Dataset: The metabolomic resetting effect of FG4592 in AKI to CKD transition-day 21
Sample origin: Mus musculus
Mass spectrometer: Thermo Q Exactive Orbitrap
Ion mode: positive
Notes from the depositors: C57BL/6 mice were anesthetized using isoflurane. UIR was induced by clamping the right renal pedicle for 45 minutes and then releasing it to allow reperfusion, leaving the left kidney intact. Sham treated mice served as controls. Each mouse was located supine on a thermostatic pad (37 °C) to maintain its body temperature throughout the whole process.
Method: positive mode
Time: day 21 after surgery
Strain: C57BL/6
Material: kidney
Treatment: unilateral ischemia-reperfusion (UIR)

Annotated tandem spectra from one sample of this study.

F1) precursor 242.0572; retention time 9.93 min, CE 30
154.042|100 C8H9ClN+ loss of C3H4O3
155.045|6
196.052|7 C10H11ClNO+ loss of CH2O2
197.090|1
200.047|29 C9H11ClNO2+ loss of C2H2O
201.050|1
Annotation?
Ion C11H13ClNO3+, likely [M+H]+ of C11H12ClNO3; structure open. Class: Carboxylic acids and derivatives.
Chance of each structure for C11H12ClNO3 [M+H]+: 0.19 N-acetyl-4-chlorophenylalanine, CC(=O)NC(Cc1ccc(Cl)cc1)C(=O)O; 0.09 2-acetamido-3-(3-chlorophenyl)propanoic acid, CC(=O)NC(Cc1cccc(Cl)c1)C(=O)O; 0.07 2-acetamido-3-(2-chlorophenyl)propanoic acid, CC(=O)NC(Cc1ccccc1Cl)C(=O)O; 0.65 not listed

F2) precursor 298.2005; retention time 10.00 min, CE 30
60.081|11 C3H10N+
71.086|1
72.045|2
81.070|1
85.029|100 C4H5O2+
86.032|1
95.086|2
99.081|1
102.092|1
109.101|24 C8H13+
136.062|2
137.096|5 C9H13O+
144.102|3
155.106|5 C9H15O2+
182.042|1
201.126|1
231.097|28
239.128|12 C13H19O4+ loss of C3H9N
256.263|19
257.266|7
298.201|21 C16H28NO4+ precursor
Identity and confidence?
[M+H]+ of CAR 9:2, C16H27NO4 (rule-based lipid annotation).

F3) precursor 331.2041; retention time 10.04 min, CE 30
57.071|3
71.086|2
76.022|3
81.070|4 C6H9+
83.086|3
87.027|1
95.086|5 C7H11+
97.011|6 C5H5S+
97.101|1
107.086|2
109.101|4 C8H13+
113.042|1
122.027|2
132.011|5 C4H6NO2S+
137.042|3
151.058|3
173.132|5 C13H17+
175.148|2
191.143|3
210.164|1
210.185|100 C13H24NO+
211.189|8
225.131|8 C13H21OS+
227.147|3
242.158|3
251.146|21 C15H23OS+ loss of CH8N2O2
252.150|1
252.195|2
268.172|42 C15H26NOS+ loss of CH5NO2
269.176|3
285.199|8 C15H29N2OS+ loss of CH2O2
286.182|23
287.187|2
314.178|23 C16H28NO3S+ loss of NH3
315.180|3
331.205|20 C16H31N2O3S+ precursor
What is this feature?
Ion formula C16H31N2O3S+; adduct and structure open. Class: Carboxylic acids and derivatives.

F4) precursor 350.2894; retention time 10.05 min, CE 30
70.066|1
132.102|2
146.117|2
244.227|71 C14H30NO2+
244.253|1
245.230|7
288.253|30 C16H34NO3+ loss of C2H6O2
289.256|3
350.290|100 C18H40NO5+ precursor
Which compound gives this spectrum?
Ion formula C18H40NO5+; adduct and structure open.

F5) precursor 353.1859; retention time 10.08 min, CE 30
114.055|12 C5H8NO2+
275.186|3
275.209|100 C15H28N2NaO+ loss of CH2O2S
276.211|6
335.225|2
353.189|3 C16H30N2NaO3S+ precursor
Annotation?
Ion formula C16H30N2NaO3S+; adduct and structure open. This ion alone may not settle the call.
